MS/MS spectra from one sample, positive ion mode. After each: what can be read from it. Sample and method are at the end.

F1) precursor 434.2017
93.070	100	C7H9+
109.102	70	C8H13+
151.112	56	C10H15O+
169.123	37	C10H17O2+
85.029	32	C4H5O2+
133.101	24	C10H13+
127.039	24	C6H7O3+
105.019	19	C3H5O4+
91.055	18	C7H7+
87.008	15	C3H3O3+
69.034	14	C4H5O+
97.029	12	C5H5O2+
109.029	12	C6H5O2+
81.071	11	C6H9+
231.050	11	C9H11O7+
81.034	11	C5H5O+
145.050	9	C6H9O4+
107.086	9	C8H11+
105.070	8	C8H9+
95.050	8	C6H7O+
67.055	7	C5H7+
123.117	6	C9H15+
Likely formula C19H28O10 ([M+NH4]+, ion C19H32NO10+). Class: Prenol lipids. Collision energy 27.5.

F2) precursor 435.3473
417.337	100	C27H45O3+
435.347	54	C27H47O4+ precursor
125.060	25	C7H9O2+
69.071	21	C5H9+
81.071	16	C6H9+
55.055	14	C4H7+
95.086	13	C7H11+
83.086	11	C6H11+
209.118	10	C12H17O3+
57.071	8	C4H9+
105.070	8	C8H9+
133.102	8	C10H13+
93.071	7	C7H9+
119.086	7	C9H11+
109.102	7	C8H13+
67.055	6	C5H7+
107.086	6	C8H11+
97.102	6	C7H13+
153.055	6	C8H9O3+
79.055	5	C6H7+
91.055	5	C7H7+
109.065	5	C7H9O+
Composition C27H47O4+; not identified further. Collision energy 27.5.

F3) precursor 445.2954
151.076	100	C9H11O2+
137.060	26	C8H9O2+
177.091	24	C11H13O2+
95.086	24	C7H11+
97.102	21	C7H13+
81.071	18	C6H9+
55.055	17	C4H7+
123.081	12	C8H11O+
107.086	12	C8H11+
191.107	12	C12H15O2+
67.055	11	C5H7+
109.102	11	C8H13+
165.091	10	C10H13O2+
69.071	9	C5H9+
93.071	9	C7H9+
105.070	9	C8H9+
163.076	8	C10H11O2+
125.096	8	C8H13O+
143.107	8	C8H15O2+
427.284	7
445.296	7	C27H41O5+ precursor
79.055	6	C6H7+
Composition C27H41O5+; not identified further. Collision energy 27.5.

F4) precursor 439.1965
109.102	100	C8H13+
81.034	46	C5H5O+
133.101	34	C10H13+
219.102	32	C13H15O3+
95.050	29	C6H7O+
191.143	28	C13H19O+
67.055	28	C5H7+
107.086	26	C8H11+
69.034	26	C4H5O+
177.091	21	C11H13O2+
105.070	21	C8H9+
421.186	20	C22H29O8+
127.039	19	C6H7O3+
109.065	19	C7H9O+
109.029	19	C6H5O2+
85.029	19	C4H5O2+
121.101	19	C9H13+
173.133	19	C13H17+
135.081	18	C9H11O+
161.060	18	C10H9O2+
277.144	17	C16H21O4+
95.086	16	C7H11+
Best ion formula, uncertain: C22H31O9+. Collision energy 27.5.

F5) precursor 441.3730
441.373	100	C30H49O2+ precursor
95.086	13	C7H11+
109.102	9	C8H13+
121.102	8	C9H13+
81.071	8	C6H9+
123.117	8	C9H15+
107.086	7	C8H11+
301.253	6	C21H33O+
135.117	5	C10H15+
137.133	5	C10H17+
93.071	5	C7H9+
69.071	4	C5H9+
287.238	4	C20H31O+
149.133	4	C11H17+
119.086	4	C9H11+
423.362	3
67.055	3	C5H7+
149.096	3	C10H13O+
105.070	2	C8H9+
147.117	2	C11H15+
133.102	2	C10H13+
161.133	2	C12H17+
Likely formula C30H48O2 ([M+H]+, ion C30H49O2+). Collision energy 27.5.
Chance of each structure for C30H48O2 [M+H]+: allobetulone, CC1(C)CCC23CCC4(C)C(CCC5C6(C)CCC(=O)C(C)(C)C6CCC54C)C2C1OC3, p=8%; Canophyllal, CC1C(=O)CCC2C1(C)CCC1C2(C)CCC2(C)C3CC(C)(C)CCC3(C=O)CCC12C, p=6%; not listed, p=86%

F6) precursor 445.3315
445.331	100	C28H45O4+ precursor
167.071	21	C9H11O3+
81.071	18	C6H9+
427.321	16
95.086	14	C7H11+
69.071	13	C5H9+
55.055	9	C4H7+
205.086	9	C12H13O3+
67.055	8	C5H7+
109.102	7	C8H13+
219.102	7	C13H15O3+
93.070	6	C7H9+
218.094	5	C13H14O3+•
201.091	5	C13H13O2+
83.086	5	C6H11+
231.102	5	C14H15O3+
191.070	5	C11H11O3+
173.096	4	C12H13O+
79.055	4	C6H7+
57.071	3	C4H9+
159.081	3	C11H11O+
107.086	3	C8H11+
Composition C28H45O4+; not identified further. Collision energy 27.5.

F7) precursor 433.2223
433.222	100	C24H33O7+ precursor
311.201	77	C21H27O2+
119.086	71	C9H11+
157.101	67	C12H13+
105.070	64	C8H9+
159.117	63	C12H15+
145.101	59	C11H13+
81.071	57	C6H9+
329.211	55
69.034	51	C4H5O+
171.117	49	C13H15+
95.086	47	C7H11+
93.070	47	C7H9+
143.086	45	C11H11+
107.086	44	C8H11+
131.086	43	C10H11+
81.034	41	C5H5O+
133.102	37	C10H13+
415.212	36	C24H31O6+
121.102	35	C9H13+
109.102	35	C8H13+
85.029	35	C4H5O2+
Composition C24H33O7+; not identified further. Collision energy 27.5.

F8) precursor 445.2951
445.296	100	C27H41O5+ precursor
91.055	52	C7H7+
105.070	49	C8H9+
67.055	46	C5H7+
81.071	42	C6H9+
93.071	38	C7H9+
131.086	36	C10H11+
79.055	36	C6H7+
119.086	33	C9H11+
117.070	26	C9H9+
95.086	25	C7H11+
147.044	24	C9H7O2+
145.101	23	C11H13+
129.070	19	C10H9+
389.269	19	C24H37O4+
55.055	19	C4H7+
107.086	18	C8H11+
371.257	17
69.071	17	C5H9+
133.101	17	C10H13+
143.086	15	C11H11+
353.247	15
Composition C27H41O5+; not identified further. Collision energy 27.5.

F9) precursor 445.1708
197.117	100	C11H17O3+
179.107	91	C11H15O2+
95.050	26	C6H7O+
123.117	25	C9H15+
137.096	21	C9H13O+
109.102	17	C8H13+
151.112	14	C10H15O+
85.029	12	C4H5O2+
127.039	12	C6H7O3+
81.071	10	C6H9+
95.086	9	C7H11+
69.034	6	C4H5O+
107.086	6	C8H11+
109.029	6	C6H5O2+
97.029	6	C5H5O2+
133.101	6	C10H13+
87.008	5	C3H3O3+
67.055	5	C5H7+
161.097	5	C11H13O+
105.019	4	C3H5O4+
81.034	4	C5H5O+
123.081	4	C8H11O+
Likely formula C20H28O11 ([M+H]+, ion C20H29O11+). Collision energy 27.5.
Chance of each structure for C20H28O11 [M+H]+: CC1(C)CC(OC2OC(COC(=O)CC(=O)O)C(O)C(O)C2O)CC2(C)OC(=O)C=C12 (in silico), p=11%; not listed, p=89%

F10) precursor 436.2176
153.128	100	C10H17O+
135.117	22	C10H15+
81.071	20	C6H9+
93.071	12	C7H9+
71.050	10	C4H7O+
107.086	10	C8H11+
95.086	6	C7H11+
85.029	6	C4H5O2+
127.039	6	C6H7O3+
105.019	5	C3H5O4+
87.008	5	C3H3O3+
69.034	4	C4H5O+
81.034	4
97.029	4
73.066	4
55.055	4
79.055	3
109.102	3
100.112	2
91.055	2
261.087	2
119.086	2
Likely formula C19H30O10 ([M+NH4]+, ion C19H34NO10+). Collision energy 27.5.

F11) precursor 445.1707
197.117	100	C11H17O3+
179.107	31	C11H15O2+
135.117	18	C10H15+
133.101	16	C10H13+
107.086	16	C8H11+
85.029	12	C4H5O2+
161.096	10	C11H13O+
127.039	9	C6H7O3+
105.070	6	C8H9+
69.034	6	C4H5O+
93.071	6	C7H9+
109.029	5	C6H5O2+
81.034	5	C5H5O+
87.008	5	C3H3O3+
97.029	4	C5H5O2+
105.019	4	C3H5O4+
91.054	4
99.045	2
145.050	2
119.086	2
Likely formula C20H28O11 ([M+H]+, ion C20H29O11+). Collision energy 27.5.
Chance of each structure for C20H28O11 [M+H]+: CC1(C)CC(OC2OC(COC(=O)CC(=O)O)C(O)C(O)C2O)CC2(C)OC(=O)C=C12 (in silico), p=11%; not listed, p=89%

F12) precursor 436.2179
85.029	100	C4H5O2+
83.086	98	C6H11+
105.019	98	C3H5O4+
127.039	70	C6H7O3+
81.071	52	C6H9+
87.008	50	C3H3O3+
97.029	42	C5H5O2+
145.050	34	C6H9O4+
55.055	29	C4H7+
93.071	29	C7H9+
69.034	29	C4H5O+
109.029	27	C6H5O2+
135.117	23	C10H15+
107.086	22	C8H11+
249.061	20	C9H13O8+
231.049	20
81.034	18	C5H5O+
137.132	14	C10H17+
99.044	13	C5H7O2+
95.086	13	C7H11+
71.050	13	C4H7O+
159.029	12	C6H7O5+
Likely formula C19H30O10 ([M+NH4]+, ion C19H34NO10+). Collision energy 27.5.
Chance of each structure for C19H30O10 [M+NH4]+: CC(C)C1=C(OC2OC(COC(=O)CC(=O)O)C(O)C(O)C2O)CC(C)(O)CC1, p=15%; CC(C)C1=CC(OC2OC(COC(=O)CC(=O)O)C(O)C(O)C2O)C(C)(O)CC1, p=15%; not listed, p=70%

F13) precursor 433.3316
415.321	100	C27H43O3+
433.332	68	C27H45O4+ precursor
153.055	50	C8H9O3+
83.013	37	C4H3O2+
81.071	21	C6H9+
69.071	21	C5H9+
95.086	15	C7H11+
125.060	14	C7H9O2+
193.086	12	C11H13O3+
67.055	10	C5H7+
167.071	10	C9H11O3+
177.091	10	C11H13O2+
55.055	9	C4H7+
83.086	9	C6H11+
109.102	9	C8H13+
221.118	8	C13H17O3+
137.060	7	C8H9O2+
209.117	7	C12H17O3+
359.168	6
151.075	6	C9H11O2+
79.055	6	C6H7+
97.029	6	C5H5O2+
Composition C27H45O4+; not identified further. Collision energy 27.5.

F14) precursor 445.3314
205.086	100	C12H13O3+
445.332	74	C28H45O4+ precursor
167.071	61	C9H11O3+
81.071	21	C6H9+
69.071	20	C5H9+
191.071	19	C11H11O3+
151.075	15	C9H11O2+
95.086	15	C7H11+
55.055	14	C4H7+
427.321	13	C28H43O3+
187.075	11	C12H11O2+
93.071	9	C7H9+
67.055	9	C5H7+
83.086	9	C6H11+
109.102	9	C8H13+
283.154	8
85.029	8	C4H5O2+
163.112	6	C11H15O+
97.029	6	C5H5O2+
61.029	6	C2H5O2+
107.086	6	C8H11+
97.102	5	C7H13+
Best ion formula, uncertain: C28H45O4+. Collision energy 27.5.

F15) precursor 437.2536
147.044	100	C9H7O2+
119.050	26	C8H7O+
91.055	12	C7H7+
419.242	4
67.055	3
Likely formula C24H36O7 ([M+H]+, ion C24H37O7+). Collision energy 27.5.

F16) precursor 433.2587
147.044	100	C9H7O2+
119.049	19	C8H7O+
91.055	7	C7H7+
433.259	3	C25H37O6+ precursor
165.055	3
69.071	2
55.055	2
Composition C25H37O6+; not identified further. Class: Cinnamic acids and derivatives. Collision energy 27.5.

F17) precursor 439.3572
191.180	100	C14H23+
439.357	47	C30H47O2+ precursor
233.154	36	C15H21O2+
95.086	22	C7H11+
135.117	18	C10H15+
107.086	17	C8H11+
121.101	15	C9H13+
217.159	14	C15H21O+
109.102	14	C8H13+
81.071	13	C6H9+
135.081	11	C9H11O+
163.148	10	C12H19+
421.346	10
93.071	9	C7H9+
69.071	8	C5H9+
215.143	8	C15H19O+
149.133	8	C11H17+
205.159	7	C14H21O+
251.164	6
79.055	5	C6H7+
67.055	5	C5H7+
105.070	5	C8H9+
Composition C30H47O2+; not identified further. Collision energy 27.5.

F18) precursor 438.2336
155.143	100	C10H19O+
173.154	26	C10H21O2+
137.133	21	C10H17+
57.071	16	C4H9+
85.029	16	C4H5O2+
127.039	9	C6H7O3+
87.008	9	C3H3O3+
81.071	6	C6H9+
69.034	6	C4H5O+
95.086	6	C7H11+
81.034	6	C5H5O+
105.019	6	C3H5O4+
109.029	6	C6H5O2+
97.029	5	C5H5O2+
69.071	4	C5H9+
59.050	4
97.102	4
99.045	3
145.050	3
231.051	2
55.055	2
159.029	2
Likely formula C19H32O10 ([M+NH4]+, ion C19H36NO10+). Collision energy 27.5.

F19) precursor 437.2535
275.201	100	C18H27O2+
105.070	90	C8H9+
81.071	72	C6H9+
91.055	62	C7H7+
133.101	59	C10H13+
67.055	55	C5H7+
119.086	51	C9H11+
127.039	51	C6H7O3+
93.071	43	C7H9+
95.086	43	C7H11+
81.034	39	C5H5O+
79.055	37	C6H7+
69.071	34	C5H9+
97.065	34	C6H9O+
131.086	27	C10H11+
55.055	27	C4H7+
107.086	25	C8H11+
85.029	24	C4H5O2+
147.117	22	C11H15+
145.101	21	C11H13+
117.070	19	C9H9+
193.049	19	C10H9O4+
Composition C24H37O7+; not identified further. Collision energy 27.5.

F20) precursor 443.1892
443.189	100	C19H32NaO10+ precursor
399.199	39	C18H32NaO8+
357.189	11	C16H30NaO7+
165.091	10	C10H13O2+
151.075	3	C9H11O2+
95.086	3	C7H11+
147.044	3	C9H7O2+
81.071	2	C6H9+
109.102	2	C8H13+
195.136	2	C10H20NaO2+
67.055	2	C5H7+
107.086	2	C8H11+
55.055	2	C4H7+
93.070	2	C7H9+
105.071	1
137.096	1
293.175	1
69.071	1
79.055	1
91.055	1
119.086	1
121.101	1
Likely formula C19H32O10 ([M+Na]+, ion C19H32NaO10+). Collision energy 27.5.

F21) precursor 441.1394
123.044	100	C7H7O2+
165.055	48	C9H9O3+
279.087	21	C14H15O6+
95.050	10	C6H7O+
115.039	8	C5H7O3+
243.065	8	C14H11O4+
147.044	5	C9H7O2+
261.076	5	C14H13O5+
85.029	4	C4H5O2+
173.060	2
219.066	2
Composition C20H25O11+; not identified further. Collision energy 27.5.

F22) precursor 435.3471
435.347	100	C27H47O4+ precursor
417.336	98	C27H45O3+
83.013	46	C4H3O2+
153.055	35	C8H9O3+
125.060	24	C7H9O2+
69.071	20	C5H9+
89.060	19
81.071	15	C6H9+
95.086	12	C7H11+
55.055	11	C4H7+
83.086	10	C6H11+
167.071	10	C9H11O3+
67.055	9	C5H7+
97.029	9	C5H5O2+
109.102	9	C8H13+
57.071	9	C4H9+
209.117	9	C12H17O3+
97.102	8	C7H13+
133.086	8
239.149	7
93.071	7	C7H9+
107.086	6	C8H11+
Composition C27H47O4+; not identified further. Collision energy 27.5.

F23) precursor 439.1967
173.133	100	C13H17+
85.029	52	C4H5O2+
133.101	52	C10H13+
131.086	49	C10H11+
105.070	43	C8H9+
191.143	41	C13H19O+
119.086	36	C9H11+
145.102	33	C11H13+
69.034	32	C4H5O+
81.071	29	C6H9+
127.039	28	C6H7O3+
91.055	24	C7H7+
81.034	23	C5H5O+
97.029	20	C5H5O2+
171.117	19	C13H15+
147.117	19	C11H15+
93.071	19	C7H9+
95.086	19	C7H11+
107.086	19	C8H11+
164.053	18
109.029	17	C6H5O2+
157.102	16	C12H13+
Composition C22H31O9+; not identified further. Collision energy 27.5.

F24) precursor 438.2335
155.143	100	C10H19O+
173.154	52	C10H21O2+
137.133	40	C10H17+
73.066	36	C4H9O+
85.029	28	C4H5O2+
95.086	16	C7H11+
127.039	15	C6H7O3+
87.008	13	C3H3O3+
81.071	11	C6H9+
97.102	11	C7H13+
69.034	10	C4H5O+
97.029	10	C5H5O2+
71.086	10	C5H11+
105.019	10	C3H5O4+
81.034	10	C5H5O+
83.086	9	C6H11+
109.029	9	C6H5O2+
55.055	8	C4H7+
61.029	7	C2H5O2+
57.071	6	C4H9+
145.049	5	C6H9O4+
159.029	5	C6H7O5+
Likely formula C19H32O10 ([M+NH4]+, ion C19H36NO10+). Collision energy 27.5.

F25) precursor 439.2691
85.065	100	C5H9O+
99.081	86	C6H11O+
259.206	59	C18H27O+
85.029	31	C4H5O2+
109.102	28	C8H13+
67.055	26	C5H7+
121.102	24	C9H13+
69.034	24	C4H5O+
95.086	22	C7H11+
119.086	22	C9H11+
147.117	21	C11H15+
81.071	19	C6H9+
105.070	19	C8H9+
97.029	16	C5H5O2+
191.143	13	C13H19O+
133.102	12	C10H13+
57.071	12	C4H9+
59.050	12	C3H7O+
107.086	12	C8H11+
93.071	11	C7H9+
201.165	11	C15H21+
165.128	11	C11H17O+
Best ion formula, uncertain: C24H39O7+. Collision energy 27.5.

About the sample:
Species named by the depositors: Nephrolepis auriculata
Acquired on: Q Exactive
Data set: Reference metabolome of Nephrolepis auriculata, several tissues, redundant spectra removed
